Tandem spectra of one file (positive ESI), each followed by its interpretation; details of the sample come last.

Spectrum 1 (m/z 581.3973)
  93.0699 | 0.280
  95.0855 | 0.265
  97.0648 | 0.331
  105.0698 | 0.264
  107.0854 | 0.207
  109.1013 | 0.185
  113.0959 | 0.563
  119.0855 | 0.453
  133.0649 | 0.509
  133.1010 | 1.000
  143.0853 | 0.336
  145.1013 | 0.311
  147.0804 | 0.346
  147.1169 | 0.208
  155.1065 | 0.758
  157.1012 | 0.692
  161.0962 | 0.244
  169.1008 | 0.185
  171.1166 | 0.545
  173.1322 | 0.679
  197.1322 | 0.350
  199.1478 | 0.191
Best ion formula, uncertain: C40H53O3+. It comes off at 9.2 min.
Assigned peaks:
  93.0699 C7H9+
  95.0855 C7H11+
  97.0648 C6H9O+
  105.0698 C8H9+
  107.0854 C8H11+
  109.1013 C8H13+
  113.0959 C7H13O+
  119.0855 C9H11+
  133.0649 C9H9O+
  133.1010 C10H13+
  143.0853 C11H11+
  145.1013 C11H13+
  147.0804 C10H11O+
  147.1169 C11H15+
  155.1065 C9H15O2+
  157.1012 C12H13+
  161.0962 C11H13O+
  169.1008 C13H13+
  171.1166 C13H15+
  173.1322 C13H17+
  197.1322 C15H17+
  199.1478 C15H19+

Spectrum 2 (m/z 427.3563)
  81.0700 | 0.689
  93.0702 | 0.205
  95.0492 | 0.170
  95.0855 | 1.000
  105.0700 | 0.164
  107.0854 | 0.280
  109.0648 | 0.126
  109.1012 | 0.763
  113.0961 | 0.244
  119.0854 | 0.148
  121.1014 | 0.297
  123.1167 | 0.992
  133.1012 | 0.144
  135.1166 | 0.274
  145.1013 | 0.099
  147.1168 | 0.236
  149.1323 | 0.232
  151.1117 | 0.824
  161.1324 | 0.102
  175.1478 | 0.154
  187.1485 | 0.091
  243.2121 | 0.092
Composition C29H47O2+; not identified further. Likely class: Prenol lipids. It comes off at 9.2 min.
Assigned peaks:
  81.0700 C6H9+
  93.0702 C7H9+
  95.0492 C6H7O+
  95.0855 C7H11+
  105.0700 C8H9+
  107.0854 C8H11+
  109.0648 C7H9O+
  109.1012 C8H13+
  113.0961 C7H13O+
  119.0854 C9H11+
  121.1014 C9H13+
  123.1167 C9H15+
  133.1012 C10H13+
  135.1166 C10H15+
  145.1013 C11H13+
  147.1168 C11H15+
  149.1323 C11H17+
  151.1117 C10H15O+
  161.1324 C12H17+
  175.1478 C13H19+
  187.1485 C14H19+

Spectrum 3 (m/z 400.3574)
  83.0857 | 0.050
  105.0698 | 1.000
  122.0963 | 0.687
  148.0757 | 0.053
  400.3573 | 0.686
C27H46NO+; most likely C27H45NO as [M+H]+. No structure assigned. It comes off at 9.2 min.
Assigned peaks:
  83.0857 C6H11+
  105.0698 C8H9+
  122.0963 C8H12N+
  148.0757 C9H10NO+
  400.3573 precursor

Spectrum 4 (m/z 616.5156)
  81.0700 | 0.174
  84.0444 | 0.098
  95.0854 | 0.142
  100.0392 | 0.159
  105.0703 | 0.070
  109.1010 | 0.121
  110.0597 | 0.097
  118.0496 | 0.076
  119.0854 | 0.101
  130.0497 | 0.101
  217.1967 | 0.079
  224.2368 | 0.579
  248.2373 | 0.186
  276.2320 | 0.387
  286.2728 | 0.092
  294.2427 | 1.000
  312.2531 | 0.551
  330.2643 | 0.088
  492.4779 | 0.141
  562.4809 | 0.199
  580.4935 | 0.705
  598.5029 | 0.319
C35H70NO7+; most likely C35H69NO7 as [M+H]+. No structure assigned. It comes off at 9.3 min.
Assigned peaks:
  81.0700 C6H9+
  84.0444 C4H6NO+
  95.0854 C7H11+
  100.0392 C4H6NO2+
  105.0703 C8H9+
  109.1010 C8H13+
  110.0597 C6H8NO+
  118.0496 C4H8NO3+
  119.0854 C9H11+
  130.0497 C5H8NO3+
  224.2368 C15H30N+
  248.2373 C17H30N+
  276.2320 C18H30NO+
  294.2427 C18H32NO2+
  312.2531 C18H34NO3+
  330.2643 C18H36NO4+
  492.4779 C32H62NO2+
  580.4935 C35H66NO5+
  598.5029 C35H68NO6+

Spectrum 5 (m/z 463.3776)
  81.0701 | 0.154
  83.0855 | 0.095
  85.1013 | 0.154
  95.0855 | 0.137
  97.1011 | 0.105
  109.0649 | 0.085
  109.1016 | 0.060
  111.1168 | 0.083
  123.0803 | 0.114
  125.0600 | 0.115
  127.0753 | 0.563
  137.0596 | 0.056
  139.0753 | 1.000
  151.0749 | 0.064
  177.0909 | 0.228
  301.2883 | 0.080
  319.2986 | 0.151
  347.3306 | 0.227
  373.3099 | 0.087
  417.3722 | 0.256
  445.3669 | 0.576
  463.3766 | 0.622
Composition C29H51O4+; not identified further. It comes off at 9.4 min.
Assigned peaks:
  81.0701 C6H9+
  83.0855 C6H11+
  85.1013 C6H13+
  95.0855 C7H11+
  97.1011 C7H13+
  109.0649 C7H9O+
  109.1016 C8H13+
  111.1168 C8H15+
  123.0803 C8H11O+
  125.0600 C7H9O2+
  127.0753 C7H11O2+
  137.0596 C8H9O2+
  139.0753 C8H11O2+
  151.0749 C9H11O2+
  177.0909 C11H13O2+
  301.2883 C22H37+
  319.2986 C22H39O+
  347.3306 C24H43O+
  373.3099 C25H41O2+
  417.3722 C28H49O2+
  445.3669 C29H49O3+
  463.3766 precursor

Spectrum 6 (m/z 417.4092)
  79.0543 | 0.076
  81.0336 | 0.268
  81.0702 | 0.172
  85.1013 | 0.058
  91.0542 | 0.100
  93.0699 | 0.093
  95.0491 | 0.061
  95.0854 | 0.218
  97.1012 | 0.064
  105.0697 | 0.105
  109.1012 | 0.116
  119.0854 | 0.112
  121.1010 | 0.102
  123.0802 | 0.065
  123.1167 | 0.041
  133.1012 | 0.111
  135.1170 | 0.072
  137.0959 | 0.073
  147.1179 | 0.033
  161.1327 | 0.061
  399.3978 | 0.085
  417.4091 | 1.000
Best ion formula, uncertain: C29H53O+. It comes off at 9.6 min.
Assigned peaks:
  79.0543 C6H7+
  81.0336 C5H5O+
  81.0702 C6H9+
  85.1013 C6H13+
  91.0542 C7H7+
  93.0699 C7H9+
  95.0491 C6H7O+
  95.0854 C7H11+
  97.1012 C7H13+
  105.0697 C8H9+
  109.1012 C8H13+
  119.0854 C9H11+
  121.1010 C9H13+
  123.0802 C8H11O+
  123.1167 C9H15+
  133.1012 C10H13+
  135.1170 C10H15+
  137.0959 C9H13O+
  161.1327 C12H17+
  399.3978 C29H51+
  417.4091 precursor

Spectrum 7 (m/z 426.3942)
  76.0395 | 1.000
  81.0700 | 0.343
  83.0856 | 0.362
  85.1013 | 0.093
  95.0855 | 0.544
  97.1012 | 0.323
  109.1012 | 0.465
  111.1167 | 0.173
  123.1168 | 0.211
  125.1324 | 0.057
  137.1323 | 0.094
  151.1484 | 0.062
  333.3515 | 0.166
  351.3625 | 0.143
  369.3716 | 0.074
C26H52NO3+; most likely C26H51NO3 as [M+H]+. No structure assigned. It comes off at 9.7 min.
Assigned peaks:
  76.0395 C2H6NO2+
  81.0700 C6H9+
  83.0856 C6H11+
  85.1013 C6H13+
  95.0855 C7H11+
  97.1012 C7H13+
  109.1012 C8H13+
  111.1167 C8H15+
  123.1168 C9H15+
  125.1324 C9H17+
  137.1323 C10H17+
  151.1484 C11H19+
  333.3515 C24H45+
  351.3625 C24H47O+
  369.3716 C24H49O2+

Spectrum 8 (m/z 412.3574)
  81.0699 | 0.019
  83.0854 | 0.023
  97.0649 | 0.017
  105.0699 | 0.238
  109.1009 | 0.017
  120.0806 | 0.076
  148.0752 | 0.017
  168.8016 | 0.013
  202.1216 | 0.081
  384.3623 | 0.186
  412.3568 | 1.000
Composition C28H46NO+; not identified further. It comes off at 9.8 min.
Assigned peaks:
  81.0699 C6H9+
  83.0854 C6H11+
  97.0649 C6H9O+
  105.0699 C8H9+
  109.1009 C8H13+
  120.0806 C8H10N+
  148.0752 C9H10NO+
  384.3623 C27H46N+
  412.3568 precursor

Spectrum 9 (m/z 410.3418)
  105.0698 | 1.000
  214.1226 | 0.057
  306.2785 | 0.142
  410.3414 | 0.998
C28H44NO+; most likely C28H43NO as [M+H]+. No structure assigned. It comes off at 9.8 min.
Assigned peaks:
  105.0698 C8H9+
  214.1226 C14H16NO+
  306.2785 C20H36NO+
  410.3414 precursor

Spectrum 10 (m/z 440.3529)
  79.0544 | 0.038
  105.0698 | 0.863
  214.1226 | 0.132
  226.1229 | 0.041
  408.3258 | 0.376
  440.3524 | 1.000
Best ion formula, uncertain: C29H46NO2+. It comes off at 9.9 min.
Assigned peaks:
  79.0544 C6H7+
  105.0698 C8H9+
  214.1226 C14H16NO+
  226.1229 C15H16NO+
  408.3258 C28H42NO+
  440.3524 precursor

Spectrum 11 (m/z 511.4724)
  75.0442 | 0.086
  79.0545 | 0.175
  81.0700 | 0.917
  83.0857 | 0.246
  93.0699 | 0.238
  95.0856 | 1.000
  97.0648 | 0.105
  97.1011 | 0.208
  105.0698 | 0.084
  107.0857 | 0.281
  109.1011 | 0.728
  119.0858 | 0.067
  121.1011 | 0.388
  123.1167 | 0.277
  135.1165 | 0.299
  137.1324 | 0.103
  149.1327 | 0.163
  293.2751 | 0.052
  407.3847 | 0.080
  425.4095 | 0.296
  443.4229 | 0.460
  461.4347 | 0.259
Composition C32H63O4+; not identified further. It comes off at 10.0 min.
Assigned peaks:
  75.0442 C3H7O2+
  79.0545 C6H7+
  81.0700 C6H9+
  83.0857 C6H11+
  93.0699 C7H9+
  95.0856 C7H11+
  97.0648 C6H9O+
  97.1011 C7H13+
  105.0698 C8H9+
  107.0857 C8H11+
  109.1011 C8H13+
  119.0858 C9H11+
  121.1011 C9H13+
  123.1167 C9H15+
  135.1165 C10H15+
  137.1324 C10H17+
  149.1327 C11H17+
  461.4347 C31H57O2+

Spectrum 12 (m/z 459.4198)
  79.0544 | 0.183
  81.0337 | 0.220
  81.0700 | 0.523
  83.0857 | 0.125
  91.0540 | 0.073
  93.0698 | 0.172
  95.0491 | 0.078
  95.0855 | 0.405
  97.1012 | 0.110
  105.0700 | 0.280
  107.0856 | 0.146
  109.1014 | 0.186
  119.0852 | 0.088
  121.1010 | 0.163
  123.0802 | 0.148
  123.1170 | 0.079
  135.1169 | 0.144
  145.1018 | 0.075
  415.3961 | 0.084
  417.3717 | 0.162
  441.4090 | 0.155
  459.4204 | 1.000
Composition C31H55O2+; not identified further. It comes off at 10.2 min.
Assigned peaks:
  79.0544 C6H7+
  81.0337 C5H5O+
  81.0700 C6H9+
  83.0857 C6H11+
  91.0540 C7H7+
  93.0698 C7H9+
  95.0491 C6H7O+
  95.0855 C7H11+
  97.1012 C7H13+
  105.0700 C8H9+
  107.0856 C8H11+
  109.1014 C8H13+
  119.0852 C9H11+
  121.1010 C9H13+
  123.0802 C8H11O+
  123.1170 C9H15+
  135.1169 C10H15+
  145.1018 C11H13+
  417.3717 C28H49O2+
  441.4090 C31H53O+
  459.4204 precursor

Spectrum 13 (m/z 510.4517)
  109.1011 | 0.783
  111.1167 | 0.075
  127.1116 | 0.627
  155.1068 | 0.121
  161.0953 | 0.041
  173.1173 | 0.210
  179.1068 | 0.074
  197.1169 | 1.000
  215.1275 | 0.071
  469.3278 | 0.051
The ion is best explained as C31H60NO4+. It comes off at 10.2 min.
Assigned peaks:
  109.1011 C8H13+
  111.1167 C8H15+
  127.1116 C8H15O+
  155.1068 C9H15O2+
  161.0953 C11H13O+
  173.1173 C9H17O3+
  179.1068 C11H15O2+
  197.1169 C11H17O3+
  215.1275 C11H19O4+

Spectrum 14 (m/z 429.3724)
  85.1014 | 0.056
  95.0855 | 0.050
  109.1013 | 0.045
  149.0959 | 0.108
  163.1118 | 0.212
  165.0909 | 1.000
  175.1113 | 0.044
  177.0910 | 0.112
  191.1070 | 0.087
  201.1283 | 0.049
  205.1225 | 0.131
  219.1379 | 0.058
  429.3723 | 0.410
Composition C29H49O2+; not identified further. It comes off at 10.3 min.
Structure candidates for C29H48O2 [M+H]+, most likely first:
  0.26 Cc1c(C)c2c(c(C)c1O)CCC(C)(C=CCC(C)CCCC(C)CCCC(C)C)O2
  0.74 not listed
Assigned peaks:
  85.1014 C6H13+
  95.0855 C7H11+
  109.1013 C8H13+
  149.0959 C10H13O+
  163.1118 C11H15O+
  165.0909 C10H13O2+
  175.1113 C12H15O+
  177.0910 C11H13O2+
  191.1070 C12H15O2+
  201.1283 C14H17O+
  205.1225 C13H17O2+
  219.1379 C14H19O2+
  429.3723 precursor

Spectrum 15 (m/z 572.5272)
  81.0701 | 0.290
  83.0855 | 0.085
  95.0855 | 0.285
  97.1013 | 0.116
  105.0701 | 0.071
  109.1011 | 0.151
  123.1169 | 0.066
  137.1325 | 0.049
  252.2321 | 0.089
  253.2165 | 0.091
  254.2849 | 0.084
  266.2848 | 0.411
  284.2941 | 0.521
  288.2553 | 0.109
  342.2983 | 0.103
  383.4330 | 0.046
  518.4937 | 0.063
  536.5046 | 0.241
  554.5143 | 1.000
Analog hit: Cer 34:0;O3 | [M+H]+ | delta +15.9949 | +O. Ion C34H70NO5+, neutral C34H69NO5. The link is tentative. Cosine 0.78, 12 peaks. It comes off at 10.3 min.
Assigned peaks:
  95.0855 C7H11+
  97.1013 C7H13+
  109.1011 C8H13+
  123.1169 C9H15+
  137.1325 C10H17+
  253.2165 C16H29O2+
  254.2849 C17H36N+
  266.2848 C18H36N+
  284.2941 C18H38NO+
  518.4937 C34H64NO2+
  536.5046 C34H66NO3+
  554.5143 C34H68NO4+

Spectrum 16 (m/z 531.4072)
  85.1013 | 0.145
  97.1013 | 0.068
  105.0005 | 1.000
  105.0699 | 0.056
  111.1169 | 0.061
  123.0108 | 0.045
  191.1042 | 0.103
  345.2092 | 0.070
C30H59O5S+; most likely C30H58O5S as [M+H]+. No structure assigned. It comes off at 10.5 min.
Structure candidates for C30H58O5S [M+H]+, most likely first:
  0.44 Didodecyl 3,3'-sulphinylbispropionate, CCCCCCCCCCCCOC(=O)CC[S+]([O-])CCC(=O)OCCCCCCCCCCCC
  0.04 CCCCCCCCCCCCOC(=O)CCSCCC(=O)OCCCCCCC(O)CCCCC
  0.03 CCCCCCCCCCCCOC(=O)CCSCC(O)C(=O)OCCCCCCCCCCCC
  0.03 CCCCCCCCCCCCOC(=O)CCSCCC(=O)OCCCCCCCCCCCCO (in silico)
  0.46 not listed
Assigned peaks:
  85.1013 C6H13+
  97.1013 C7H13+
  105.0005 C3H5O2S+
  105.0699 C8H9+
  111.1169 C8H15+
  123.0108 C3H7O3S+
  345.2092 C18H33O4S+

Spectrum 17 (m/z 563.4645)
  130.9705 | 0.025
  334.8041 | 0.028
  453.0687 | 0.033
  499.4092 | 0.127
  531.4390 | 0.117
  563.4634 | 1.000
Unknown. It comes off at 10.7 min.

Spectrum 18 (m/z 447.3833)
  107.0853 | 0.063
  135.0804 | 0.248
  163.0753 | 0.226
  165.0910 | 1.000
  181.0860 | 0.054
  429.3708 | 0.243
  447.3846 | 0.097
Composition C29H51O3+; not identified further. It comes off at 10.8 min.
Assigned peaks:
  107.0853 C8H11+
  135.0804 C9H11O+
  163.0753 C10H11O2+
  165.0910 C10H13O2+
  181.0860 C10H13O3+
  447.3846 precursor

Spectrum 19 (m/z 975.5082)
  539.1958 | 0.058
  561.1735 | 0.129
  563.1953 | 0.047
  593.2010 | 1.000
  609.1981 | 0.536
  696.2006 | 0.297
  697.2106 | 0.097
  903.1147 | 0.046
Unknown. It comes off at 11.0 min.

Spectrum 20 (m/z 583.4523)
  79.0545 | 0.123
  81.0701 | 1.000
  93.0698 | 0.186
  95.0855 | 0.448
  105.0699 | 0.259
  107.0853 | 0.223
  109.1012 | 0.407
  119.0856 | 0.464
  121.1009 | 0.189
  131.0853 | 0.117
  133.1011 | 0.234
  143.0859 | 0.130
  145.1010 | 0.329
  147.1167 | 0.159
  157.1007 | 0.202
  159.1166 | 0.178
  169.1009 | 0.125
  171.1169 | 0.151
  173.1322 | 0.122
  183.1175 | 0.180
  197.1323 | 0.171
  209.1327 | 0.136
Best formula C41H58O2 as [M+H]+; not identified further. It comes off at 11.2 min.
Assigned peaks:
  79.0545 C6H7+
  81.0701 C6H9+
  93.0698 C7H9+
  95.0855 C7H11+
  105.0699 C8H9+
  107.0853 C8H11+
  109.1012 C8H13+
  119.0856 C9H11+
  121.1009 C9H13+
  131.0853 C10H11+
  133.1011 C10H13+
  143.0859 C11H11+
  145.1010 C11H13+
  147.1167 C11H15+
  157.1007 C12H13+
  159.1166 C12H15+
  169.1009 C13H13+
  171.1169 C13H15+
  173.1322 C13H17+
  183.1175 C14H15+
  197.1323 C15H17+
  209.1327 C16H17+

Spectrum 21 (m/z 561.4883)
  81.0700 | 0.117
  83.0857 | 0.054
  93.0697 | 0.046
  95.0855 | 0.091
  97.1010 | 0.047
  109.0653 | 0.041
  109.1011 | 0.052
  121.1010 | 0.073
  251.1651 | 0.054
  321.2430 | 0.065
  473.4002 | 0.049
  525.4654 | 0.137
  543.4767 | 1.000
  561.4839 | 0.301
Composition C36H65O4+; not identified further. It comes off at 11.2 min.
Assigned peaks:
  81.0700 C6H9+
  83.0857 C6H11+
  93.0697 C7H9+
  95.0855 C7H11+
  97.1010 C7H13+
  109.0653 C7H9O+
  109.1011 C8H13+
  121.1010 C9H13+
  251.1651 C15H23O3+
  321.2430 C20H33O3+
  473.4002 C31H53O3+
  525.4654 C36H61O2+
  543.4767 C36H63O3+
  561.4839 precursor

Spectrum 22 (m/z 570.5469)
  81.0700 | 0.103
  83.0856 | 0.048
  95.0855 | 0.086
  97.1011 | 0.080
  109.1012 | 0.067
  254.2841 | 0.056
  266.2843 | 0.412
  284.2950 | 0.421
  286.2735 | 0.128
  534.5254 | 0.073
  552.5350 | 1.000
C35H72NO4+; most likely C35H71NO4 as [M+H]+. No structure assigned. It comes off at 11.4 min.
Assigned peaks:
  81.0700 C6H9+
  83.0856 C6H11+
  95.0855 C7H11+
  97.1011 C7H13+
  109.1012 C8H13+
  254.2841 C17H36N+
  266.2843 C18H36N+
  284.2950 C18H38NO+
  286.2735 C17H36NO2+
  534.5254 C35H68NO2+
  552.5350 C35H70NO3+

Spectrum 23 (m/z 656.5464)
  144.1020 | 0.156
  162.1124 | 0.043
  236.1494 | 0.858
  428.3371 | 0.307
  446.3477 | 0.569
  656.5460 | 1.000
DGTS 28:0, C38H73NO7, [M+H]+; DGTS or DGTA betaine lipid by its class-specific fragments. It comes off at 11.4 min.
Assigned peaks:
  144.1020 C7H14NO2+
  162.1124 C7H16NO3+
  236.1494 C10H22NO5+
  428.3371 C24H46NO5+
  446.3477 C24H48NO6+
  656.5460 precursor

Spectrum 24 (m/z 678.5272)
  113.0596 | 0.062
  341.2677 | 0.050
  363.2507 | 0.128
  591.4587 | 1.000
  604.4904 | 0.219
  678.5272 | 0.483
Best ion formula, uncertain: C38H73NNaO7+. It comes off at 11.4 min.
Assigned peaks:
  113.0596 C6H9O2+
  341.2677 C20H37O4+
  363.2507 C20H36NaO4+
  591.4587 C34H64NaO6+
  604.4904 C35H67NNaO5+
  678.5272 precursor

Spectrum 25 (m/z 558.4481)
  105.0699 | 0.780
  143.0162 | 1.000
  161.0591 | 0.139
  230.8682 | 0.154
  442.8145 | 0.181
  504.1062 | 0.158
Unknown. It comes off at 11.7 min.

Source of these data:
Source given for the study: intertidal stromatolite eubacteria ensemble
Instrument: Q Exactive
Preparation in this study: Dried or wet substrate cores extracted with 100% methanol; reverse-phase C18 LC-MS/MS on Q Exactive, positive ESI.
Sample metadata: setting: Middle of pool; material: stromatolite substrate core; extract: methanol (100%); core depth: bottom; method: C18 reverse phase, positive ESI, Q Exactive; time: day 2
Title: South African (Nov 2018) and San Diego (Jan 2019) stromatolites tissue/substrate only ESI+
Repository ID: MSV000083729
